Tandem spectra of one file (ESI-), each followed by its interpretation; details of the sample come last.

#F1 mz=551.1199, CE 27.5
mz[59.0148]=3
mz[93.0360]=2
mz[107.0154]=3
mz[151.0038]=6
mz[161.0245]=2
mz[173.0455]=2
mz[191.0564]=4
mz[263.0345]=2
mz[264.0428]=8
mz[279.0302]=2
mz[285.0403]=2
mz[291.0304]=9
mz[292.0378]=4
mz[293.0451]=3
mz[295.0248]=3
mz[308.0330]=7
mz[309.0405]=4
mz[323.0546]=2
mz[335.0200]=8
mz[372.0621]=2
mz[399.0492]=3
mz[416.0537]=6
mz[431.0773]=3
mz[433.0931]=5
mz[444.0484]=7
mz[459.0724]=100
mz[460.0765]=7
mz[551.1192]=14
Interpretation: C28H23O12-; most likely C28H24O12 as [M-H]-. No structure assigned.
Peaks:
  551.1192 C28H23O12- (precursor)
  459.0724 C25H15O9- (C3H8O3 lost)
  433.0931 C24H17O8- (C4H6O4 lost)
  191.0564 C7H11O6-

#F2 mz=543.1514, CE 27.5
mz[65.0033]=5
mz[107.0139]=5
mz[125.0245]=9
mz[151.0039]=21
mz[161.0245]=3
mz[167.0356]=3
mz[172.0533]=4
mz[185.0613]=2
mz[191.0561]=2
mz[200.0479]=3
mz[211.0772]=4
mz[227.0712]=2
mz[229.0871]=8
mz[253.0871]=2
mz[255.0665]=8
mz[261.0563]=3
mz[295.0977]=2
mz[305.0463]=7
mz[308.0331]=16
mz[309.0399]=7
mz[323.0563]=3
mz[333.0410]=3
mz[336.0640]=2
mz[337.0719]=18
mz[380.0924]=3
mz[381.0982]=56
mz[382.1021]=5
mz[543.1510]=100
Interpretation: C27H27O12-; most likely C27H28O12 as [M-H]-. No structure assigned.
Peaks:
  543.1510 C27H27O12- (precursor)
  381.0982 C21H17O7- (C6H10O5 lost)
  337.0719 C19H13O6-
  323.0563 C18H11O6-
  261.0563 C17H9O3-
  255.0665 C15H11O4-
  253.0871 C16H13O3-
  229.0871 C14H13O3-
  211.0772 C14H11O2-
  191.0561 C7H11O6-
  167.0356 C8H7O4-
  161.0245 C9H5O3-
  125.0245 C6H5O3-
  65.0033 C4HO-

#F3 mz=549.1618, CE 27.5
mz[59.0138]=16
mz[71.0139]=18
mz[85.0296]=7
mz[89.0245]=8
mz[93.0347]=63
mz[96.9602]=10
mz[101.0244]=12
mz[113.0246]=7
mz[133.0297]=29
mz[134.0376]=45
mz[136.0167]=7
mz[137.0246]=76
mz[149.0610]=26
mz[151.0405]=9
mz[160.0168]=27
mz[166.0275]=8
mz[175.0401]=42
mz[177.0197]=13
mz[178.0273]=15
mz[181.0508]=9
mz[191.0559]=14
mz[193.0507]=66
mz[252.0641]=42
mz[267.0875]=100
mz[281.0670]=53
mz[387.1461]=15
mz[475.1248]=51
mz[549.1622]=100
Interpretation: Ion formula C26H29O13-; adduct and structure open.
Peaks:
  549.1622 C26H29O13- (precursor)
  475.1248 C23H23O11- (C3H6O2 lost)
  387.1461 C21H23O7- (C5H6O6 lost)
  281.0670 C13H13O7-
  267.0875 C13H15O6-
  252.0641 C12H12O6-•
  193.0507 C10H9O4-
  191.0559 C7H11O6-
  181.0508 C9H9O4-
  178.0273 C9H6O4-•
  177.0197 C9H5O4-
  175.0401 C10H7O3-
  151.0405 C8H7O3-
  149.0610 C9H9O2-
  137.0246 C7H5O3-
  134.0376 C8H6O2-•
  133.0297 C8H5O2-
  113.0246 C5H5O3-
  101.0244 C4H5O3-
  93.0347 C6H5O-
  89.0245 C3H5O3-
  85.0296 C4H5O2-
  71.0139 C3H3O2-
  59.0138 C2H3O2-

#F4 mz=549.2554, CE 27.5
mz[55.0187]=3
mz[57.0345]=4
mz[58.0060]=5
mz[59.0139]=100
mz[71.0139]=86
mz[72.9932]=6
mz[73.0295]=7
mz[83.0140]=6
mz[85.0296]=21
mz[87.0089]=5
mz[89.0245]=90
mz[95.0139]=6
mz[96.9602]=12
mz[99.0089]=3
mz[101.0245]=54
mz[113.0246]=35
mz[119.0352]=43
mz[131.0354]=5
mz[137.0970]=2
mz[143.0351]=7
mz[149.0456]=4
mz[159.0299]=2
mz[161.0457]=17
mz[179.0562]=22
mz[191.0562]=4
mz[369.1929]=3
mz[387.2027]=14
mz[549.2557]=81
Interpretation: C25H41O13-; most likely C25H42O13 as [M-H]-. No structure assigned.
Peaks:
  549.2557 C25H41O13- (precursor)
  387.2027 C19H31O8- (C6H10O5 lost)
  191.0562 C7H11O6-
  179.0562 C6H11O6-
  161.0457 C6H9O5-
  143.0351 C6H7O4-
  131.0354 C5H7O4-
  119.0352 C4H7O4-
  113.0246 C5H5O3-
  101.0245 C4H5O3-
  95.0139 C5H3O2-
  89.0245 C3H5O3-
  87.0089 C3H3O3-
  85.0296 C4H5O2-
  83.0140 C4H3O2-
  73.0295 C3H5O2-
  72.9932 C2HO3-
  71.0139 C3H3O2-
  59.0139 C2H3O2-

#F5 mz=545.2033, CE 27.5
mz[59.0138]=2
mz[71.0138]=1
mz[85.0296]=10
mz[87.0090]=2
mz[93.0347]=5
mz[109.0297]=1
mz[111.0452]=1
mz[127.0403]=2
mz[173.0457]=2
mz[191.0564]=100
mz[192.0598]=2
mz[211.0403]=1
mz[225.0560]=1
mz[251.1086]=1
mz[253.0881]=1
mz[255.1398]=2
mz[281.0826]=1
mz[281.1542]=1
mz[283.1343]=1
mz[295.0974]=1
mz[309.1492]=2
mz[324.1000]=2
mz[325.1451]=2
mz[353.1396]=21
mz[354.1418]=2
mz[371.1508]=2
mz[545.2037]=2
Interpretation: Unassigned.

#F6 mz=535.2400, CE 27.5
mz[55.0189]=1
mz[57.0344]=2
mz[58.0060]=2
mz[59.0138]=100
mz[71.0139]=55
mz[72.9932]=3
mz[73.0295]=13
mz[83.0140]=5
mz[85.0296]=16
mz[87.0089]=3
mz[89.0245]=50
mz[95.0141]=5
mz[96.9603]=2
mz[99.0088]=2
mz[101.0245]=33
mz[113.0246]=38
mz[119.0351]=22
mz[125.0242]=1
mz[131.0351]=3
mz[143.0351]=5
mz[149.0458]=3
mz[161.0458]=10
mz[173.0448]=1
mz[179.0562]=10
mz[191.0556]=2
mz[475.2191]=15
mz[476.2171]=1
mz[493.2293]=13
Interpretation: Ion formula C24H39O13-; adduct and structure open.
Peaks:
  493.2293 C22H37O12- (C2H2O lost)
  475.2191 C22H35O11- (C2H4O2 lost)
  179.0562 C6H11O6-
  161.0458 C6H9O5-
  143.0351 C6H7O4-
  119.0351 C4H7O4-
  113.0246 C5H5O3-
  101.0245 C4H5O3-
  95.0141 C5H3O2-
  89.0245 C3H5O3-
  85.0296 C4H5O2-
  83.0140 C4H3O2-
  73.0295 C3H5O2-
  71.0139 C3H3O2-
  59.0138 C2H3O2-

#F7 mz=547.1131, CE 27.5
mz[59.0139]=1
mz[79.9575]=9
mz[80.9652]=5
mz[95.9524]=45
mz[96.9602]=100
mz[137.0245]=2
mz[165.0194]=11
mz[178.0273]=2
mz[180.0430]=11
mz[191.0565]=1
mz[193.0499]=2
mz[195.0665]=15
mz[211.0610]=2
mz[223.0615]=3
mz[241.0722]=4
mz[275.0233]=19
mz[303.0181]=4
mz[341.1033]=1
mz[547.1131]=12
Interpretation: Level 4: C22H28O14S | [M-H]-.
Peaks:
  547.1131 C22H27O14S- (precursor)
  303.0181 C11H11O8S-
  275.0233 C10H11O7S-
  195.0665 C10H11O4-
  180.0430 C9H8O4-•
  165.0194 C8H5O4-
  96.9602 HO4S-
  80.9652 HO3S-

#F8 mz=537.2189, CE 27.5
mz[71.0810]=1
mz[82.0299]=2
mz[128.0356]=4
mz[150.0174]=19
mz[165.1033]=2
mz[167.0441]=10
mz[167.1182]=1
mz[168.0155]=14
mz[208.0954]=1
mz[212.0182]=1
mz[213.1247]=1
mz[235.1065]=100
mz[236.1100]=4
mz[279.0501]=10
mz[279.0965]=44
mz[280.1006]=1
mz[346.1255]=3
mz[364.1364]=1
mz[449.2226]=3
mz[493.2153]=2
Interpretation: Unknown.

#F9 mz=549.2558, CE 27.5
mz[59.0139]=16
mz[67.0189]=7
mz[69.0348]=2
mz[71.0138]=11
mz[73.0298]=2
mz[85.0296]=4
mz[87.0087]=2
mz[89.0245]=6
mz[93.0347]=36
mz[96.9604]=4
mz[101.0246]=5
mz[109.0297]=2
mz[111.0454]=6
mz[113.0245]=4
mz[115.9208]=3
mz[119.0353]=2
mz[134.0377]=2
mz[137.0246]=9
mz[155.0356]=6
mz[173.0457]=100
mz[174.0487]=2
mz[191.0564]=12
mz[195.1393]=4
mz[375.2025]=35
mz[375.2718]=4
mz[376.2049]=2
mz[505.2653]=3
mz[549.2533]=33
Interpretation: Ion formula C25H41O13-; adduct and structure open.
Peaks:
  549.2533 C25H41O13- (precursor)
  375.2025 C18H31O8- (C7H10O5 lost)
  191.0564 C7H11O6-
  173.0457 C7H9O5-
  155.0356 C7H7O4-
  137.0246 C7H5O3-
  111.0454 C6H7O2-
  101.0246 C4H5O3-
  93.0347 C6H5O-
  89.0245 C3H5O3-
  85.0296 C4H5O2-
  71.0138 C3H3O2-
  67.0189 C4H3O-
  59.0139 C2H3O2-

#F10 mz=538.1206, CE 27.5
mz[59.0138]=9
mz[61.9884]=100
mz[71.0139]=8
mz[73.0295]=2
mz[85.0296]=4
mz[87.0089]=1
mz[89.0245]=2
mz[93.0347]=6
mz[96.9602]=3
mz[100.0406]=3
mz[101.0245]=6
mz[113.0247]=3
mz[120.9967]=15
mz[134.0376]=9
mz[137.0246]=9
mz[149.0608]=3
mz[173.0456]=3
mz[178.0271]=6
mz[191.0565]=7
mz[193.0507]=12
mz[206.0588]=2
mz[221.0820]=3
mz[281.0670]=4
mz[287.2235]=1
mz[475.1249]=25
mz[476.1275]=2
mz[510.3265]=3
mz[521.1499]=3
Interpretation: The ion is best explained as C23H24NO14-.
Peaks:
  281.0670 C13H13O7-
  193.0507 C10H9O4-
  191.0565 C7H11O6-
  137.0246 C7H5O3-
  101.0245 C4H5O3-
  93.0347 C6H5O-
  85.0296 C4H5O2-
  71.0139 C3H3O2-
  59.0138 C2H3O2-

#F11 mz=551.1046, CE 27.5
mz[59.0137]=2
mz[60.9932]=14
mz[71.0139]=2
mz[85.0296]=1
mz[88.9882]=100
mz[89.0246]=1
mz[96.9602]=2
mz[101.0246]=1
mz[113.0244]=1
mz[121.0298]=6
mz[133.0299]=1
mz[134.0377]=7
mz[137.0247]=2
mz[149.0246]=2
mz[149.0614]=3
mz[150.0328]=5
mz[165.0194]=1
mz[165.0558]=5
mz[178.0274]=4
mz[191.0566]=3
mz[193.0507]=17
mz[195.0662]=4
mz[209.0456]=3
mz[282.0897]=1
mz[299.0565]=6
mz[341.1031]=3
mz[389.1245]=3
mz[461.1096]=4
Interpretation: Best ion formula, uncertain: C24H23O15-.
Peaks:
  299.0565 C16H11O6-
  195.0662 C10H11O4-
  193.0507 C10H9O4-
  165.0558 C9H9O3-
  121.0298 C7H5O2-
  88.9882 C2HO4-
  60.9932 CHO3-

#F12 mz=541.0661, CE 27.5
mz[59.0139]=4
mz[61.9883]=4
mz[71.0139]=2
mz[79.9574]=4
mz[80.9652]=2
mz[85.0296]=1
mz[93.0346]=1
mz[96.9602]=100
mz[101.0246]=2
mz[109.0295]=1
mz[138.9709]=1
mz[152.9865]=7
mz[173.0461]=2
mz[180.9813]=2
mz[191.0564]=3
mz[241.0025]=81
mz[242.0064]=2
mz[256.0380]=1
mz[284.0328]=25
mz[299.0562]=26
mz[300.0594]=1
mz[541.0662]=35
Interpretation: Ion formula C22H21O14S-; adduct and structure open.
Peaks:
  541.0662 C22H21O14S- (precursor)
  299.0562 C16H11O6-
  284.0328 C15H8O6-•
  241.0025 C6H9O8S-
  152.9865 C3H5O5S-
  96.9602 HO4S-
  59.0139 C2H3O2-

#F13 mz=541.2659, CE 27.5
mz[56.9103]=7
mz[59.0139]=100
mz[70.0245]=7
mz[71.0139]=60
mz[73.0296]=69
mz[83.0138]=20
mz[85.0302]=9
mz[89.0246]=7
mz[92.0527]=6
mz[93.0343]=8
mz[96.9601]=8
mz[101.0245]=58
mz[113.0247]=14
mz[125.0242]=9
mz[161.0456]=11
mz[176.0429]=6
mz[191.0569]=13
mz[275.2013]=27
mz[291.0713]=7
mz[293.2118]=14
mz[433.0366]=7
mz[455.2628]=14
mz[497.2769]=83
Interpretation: C27H41O11-; most likely C27H42O11 as [M-H]-. No structure assigned.
Peaks:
  497.2769 C26H41O9- (CO2 lost)
  191.0569 C7H11O6-
  161.0456 C6H9O5-
  125.0242 C6H5O3-
  113.0247 C5H5O3-
  101.0245 C4H5O3-
  93.0343 C6H5O-
  89.0246 C3H5O3-
  85.0302 C4H5O2-
  83.0138 C4H3O2-
  73.0296 C3H5O2-
  71.0139 C3H3O2-
  59.0139 C2H3O2-

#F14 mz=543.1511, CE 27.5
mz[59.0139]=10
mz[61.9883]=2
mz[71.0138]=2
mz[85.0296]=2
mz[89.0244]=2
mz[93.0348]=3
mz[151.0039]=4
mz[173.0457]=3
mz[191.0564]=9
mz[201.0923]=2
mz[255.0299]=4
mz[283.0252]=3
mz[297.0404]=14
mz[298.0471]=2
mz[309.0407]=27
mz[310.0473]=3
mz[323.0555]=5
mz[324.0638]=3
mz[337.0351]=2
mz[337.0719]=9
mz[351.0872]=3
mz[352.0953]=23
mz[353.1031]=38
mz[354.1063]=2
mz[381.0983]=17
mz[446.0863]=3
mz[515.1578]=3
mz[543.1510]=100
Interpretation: C27H27O12-; most likely C27H28O12 as [M-H]-. No structure assigned.
Peaks:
  543.1510 C27H27O12- (precursor)
  515.1578 C26H27O11- (CO lost)
  381.0983 C21H17O7- (C6H10O5 lost)
  353.1031 C20H17O6- (C7H10O6 lost)
  352.0953 C20H16O6-•
  351.0872 C20H15O6- (C7H12O6 lost)
  337.0719 C19H13O6-
  309.0407 C17H9O6-
  297.0404 C16H9O6-
  201.0923 C13H13O2-
  191.0564 C7H11O6-
  173.0457 C7H9O5-
  93.0348 C6H5O-
  89.0244 C3H5O3-
  85.0296 C4H5O2-
  71.0138 C3H3O2-
  59.0139 C2H3O2-

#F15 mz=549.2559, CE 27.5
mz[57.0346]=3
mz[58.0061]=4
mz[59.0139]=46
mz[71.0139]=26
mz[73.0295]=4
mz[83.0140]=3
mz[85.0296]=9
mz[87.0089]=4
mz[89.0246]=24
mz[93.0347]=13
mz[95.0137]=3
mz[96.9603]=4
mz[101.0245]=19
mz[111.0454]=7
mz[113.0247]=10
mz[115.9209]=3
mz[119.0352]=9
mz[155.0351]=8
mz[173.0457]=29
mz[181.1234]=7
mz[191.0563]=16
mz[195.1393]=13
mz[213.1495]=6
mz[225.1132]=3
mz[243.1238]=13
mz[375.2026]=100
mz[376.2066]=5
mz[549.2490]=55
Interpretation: Unassigned.

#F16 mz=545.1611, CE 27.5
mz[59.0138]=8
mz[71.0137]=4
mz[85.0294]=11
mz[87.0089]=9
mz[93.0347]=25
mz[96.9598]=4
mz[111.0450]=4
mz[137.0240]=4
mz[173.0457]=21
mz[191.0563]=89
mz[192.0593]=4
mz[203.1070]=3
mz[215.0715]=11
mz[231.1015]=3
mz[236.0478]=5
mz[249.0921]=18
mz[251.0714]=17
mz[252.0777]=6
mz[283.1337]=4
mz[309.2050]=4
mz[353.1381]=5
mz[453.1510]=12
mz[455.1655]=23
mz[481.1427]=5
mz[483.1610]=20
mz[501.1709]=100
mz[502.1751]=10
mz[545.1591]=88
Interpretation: Formula C34H26O7 ([M-H]-), rings plus double bonds: 22. No structure assigned.
Peaks:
  545.1591 C34H25O7- (precursor)
  501.1709 C33H25O5- (CO2 lost)
  483.1610 C33H23O4- (CH2O3 lost)
  455.1655 C32H23O3- (C2H2O4 lost)
  453.1510 C32H21O3- (C2H4O4 lost)
  251.0714 C16H11O3-
  249.0921 C17H13O2-
  215.0715 C13H11O3-
  191.0563 C7H11O6-
  173.0457 C7H9O5-
  111.0450 C6H7O2-
  93.0347 C6H5O-
  87.0089 C3H3O3-
  85.0294 C4H5O2-
  59.0138 C2H3O2-

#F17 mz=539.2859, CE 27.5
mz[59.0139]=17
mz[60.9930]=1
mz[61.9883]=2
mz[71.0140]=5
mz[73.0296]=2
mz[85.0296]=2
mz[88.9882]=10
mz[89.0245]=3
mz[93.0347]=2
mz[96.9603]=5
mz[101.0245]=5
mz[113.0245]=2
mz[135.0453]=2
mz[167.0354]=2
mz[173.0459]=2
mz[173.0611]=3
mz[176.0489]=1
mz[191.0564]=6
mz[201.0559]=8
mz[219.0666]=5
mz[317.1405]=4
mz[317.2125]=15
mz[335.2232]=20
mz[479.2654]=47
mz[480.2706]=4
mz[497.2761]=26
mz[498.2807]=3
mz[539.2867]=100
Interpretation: Ion formula C28H43O10-; adduct and structure open.
Peaks:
  539.2867 C28H43O10- (precursor)
  497.2761 C26H41O9- (C2H2O lost)
  479.2654 C26H39O8- (C2H4O2 lost)
  335.2232 C20H31O4-
  317.2125 C20H29O3-
  317.1405 C18H21O5-
  219.0666 C12H11O4-
  201.0559 C12H9O3-
  191.0564 C7H11O6-
  173.0611 C11H9O2-
  173.0459 C7H9O5-
  101.0245 C4H5O3-
  89.0245 C3H5O3-
  88.9882 C2HO4-
  85.0296 C4H5O2-
  73.0296 C3H5O2-
  71.0140 C3H3O2-
  59.0139 C2H3O2-

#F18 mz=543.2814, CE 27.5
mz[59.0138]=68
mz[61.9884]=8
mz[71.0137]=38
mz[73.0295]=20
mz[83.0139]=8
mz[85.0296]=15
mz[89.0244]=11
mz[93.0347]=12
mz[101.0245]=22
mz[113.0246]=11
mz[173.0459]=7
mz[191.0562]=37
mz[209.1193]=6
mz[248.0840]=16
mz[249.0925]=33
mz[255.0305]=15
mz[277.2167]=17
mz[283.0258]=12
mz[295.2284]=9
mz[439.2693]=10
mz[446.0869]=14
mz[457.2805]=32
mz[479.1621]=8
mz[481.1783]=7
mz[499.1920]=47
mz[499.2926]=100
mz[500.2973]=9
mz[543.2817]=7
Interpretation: C27H43O11-; most likely C27H44O11 as [M-H]-. No structure assigned.
Peaks:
  543.2817 C27H43O11- (precursor)
  499.2926 C26H43O9- (CO2 lost)
  457.2805 C24H41O8- (C3H2O3 lost)
  295.2284 C18H31O3-
  249.0925 C17H13O2-
  248.0840 C17H12O2-•
  209.1193 C12H17O3-
  191.0562 C7H11O6-
  173.0459 C7H9O5-
  113.0246 C5H5O3-
  101.0245 C4H5O3-
  93.0347 C6H5O-
  89.0244 C3H5O3-
  85.0296 C4H5O2-
  83.0139 C4H3O2-
  73.0295 C3H5O2-
  71.0137 C3H3O2-
  59.0138 C2H3O2-

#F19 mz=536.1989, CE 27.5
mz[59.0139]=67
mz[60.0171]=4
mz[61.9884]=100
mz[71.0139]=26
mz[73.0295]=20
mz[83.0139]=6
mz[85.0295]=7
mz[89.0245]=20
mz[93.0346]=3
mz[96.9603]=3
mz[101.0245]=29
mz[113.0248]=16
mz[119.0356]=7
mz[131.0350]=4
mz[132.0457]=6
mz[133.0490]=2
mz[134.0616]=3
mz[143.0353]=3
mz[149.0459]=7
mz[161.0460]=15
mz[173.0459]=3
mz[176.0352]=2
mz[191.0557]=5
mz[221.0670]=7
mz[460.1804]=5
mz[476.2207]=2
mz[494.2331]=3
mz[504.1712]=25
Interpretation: Formula only (level 4): ion C22H34NO14-; adduct uncertain.
Peaks:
  221.0670 C8H13O7-
  191.0557 C7H11O6-
  161.0460 C6H9O5-
  149.0459 C5H9O5-
  132.0457 C8H6NO-
  119.0356 C4H7O4-
  113.0248 C5H5O3-
  101.0245 C4H5O3-
  89.0245 C3H5O3-
  85.0295 C4H5O2-
  83.0139 C4H3O2-
  73.0295 C3H5O2-
  71.0139 C3H3O2-
  59.0139 C2H3O2-

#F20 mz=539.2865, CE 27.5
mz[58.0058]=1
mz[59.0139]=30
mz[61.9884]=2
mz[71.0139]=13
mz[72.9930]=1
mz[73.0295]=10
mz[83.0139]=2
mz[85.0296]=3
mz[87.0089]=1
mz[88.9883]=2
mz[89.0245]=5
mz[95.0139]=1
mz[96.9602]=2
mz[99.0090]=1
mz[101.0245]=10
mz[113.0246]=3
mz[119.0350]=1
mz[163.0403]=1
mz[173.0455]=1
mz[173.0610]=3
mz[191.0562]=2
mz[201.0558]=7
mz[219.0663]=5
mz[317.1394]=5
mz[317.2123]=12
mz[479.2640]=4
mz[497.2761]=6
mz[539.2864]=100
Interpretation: Ion formula C28H43O10-; adduct and structure open. Class: Prenol lipids.
Peaks:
  539.2864 C28H43O10- (precursor)
  497.2761 C26H41O9- (C2H2O lost)
  317.2123 C20H29O3-
  317.1394 C18H21O5-
  219.0663 C12H11O4-
  201.0558 C12H9O3-
  191.0562 C7H11O6-
  173.0610 C11H9O2-
  173.0455 C7H9O5-
  119.0350 C4H7O4-
  113.0246 C5H5O3-
  101.0245 C4H5O3-
  89.0245 C3H5O3-
  88.9883 C2HO4-
  85.0296 C4H5O2-
  83.0139 C4H3O2-
  73.0295 C3H5O2-
  72.9930 C2HO3-
  71.0139 C3H3O2-
  59.0139 C2H3O2-

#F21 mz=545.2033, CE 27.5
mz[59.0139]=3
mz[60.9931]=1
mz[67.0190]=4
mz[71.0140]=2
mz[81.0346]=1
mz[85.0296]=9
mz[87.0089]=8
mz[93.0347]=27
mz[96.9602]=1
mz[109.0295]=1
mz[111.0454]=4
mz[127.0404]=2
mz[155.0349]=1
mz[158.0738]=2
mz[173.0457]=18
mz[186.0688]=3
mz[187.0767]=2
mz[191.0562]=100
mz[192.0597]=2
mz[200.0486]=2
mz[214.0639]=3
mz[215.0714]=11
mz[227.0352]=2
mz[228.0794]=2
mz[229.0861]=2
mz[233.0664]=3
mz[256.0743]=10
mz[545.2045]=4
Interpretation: Best ion formula, uncertain: C28H33O11-.
Peaks:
  545.2045 C28H33O11- (precursor)
  215.0714 C13H11O3-
  191.0562 C7H11O6-
  173.0457 C7H9O5-
  111.0454 C6H7O2-
  93.0347 C6H5O-
  87.0089 C3H3O3-
  85.0296 C4H5O2-
  67.0190 C4H3O-

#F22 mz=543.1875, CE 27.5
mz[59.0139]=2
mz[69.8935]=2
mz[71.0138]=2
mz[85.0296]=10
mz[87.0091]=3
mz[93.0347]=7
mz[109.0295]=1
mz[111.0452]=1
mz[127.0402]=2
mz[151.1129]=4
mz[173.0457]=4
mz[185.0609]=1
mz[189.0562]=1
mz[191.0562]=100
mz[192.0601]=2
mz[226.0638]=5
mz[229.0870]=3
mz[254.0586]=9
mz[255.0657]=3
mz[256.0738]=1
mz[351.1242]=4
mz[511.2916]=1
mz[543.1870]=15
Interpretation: Level 4: C28H32O11 | [M-H]-.
Peaks:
  543.1870 C28H31O11- (precursor)
  351.1242 C21H19O5- (C7H12O6 lost)
  191.0562 C7H11O6-
  173.0457 C7H9O5-
  151.1129 C10H15O-
  93.0347 C6H5O-
  85.0296 C4H5O2-

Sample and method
Species named by the depositors: Juncus setchuensis
Mass spectrometer: Q Exactive
Title: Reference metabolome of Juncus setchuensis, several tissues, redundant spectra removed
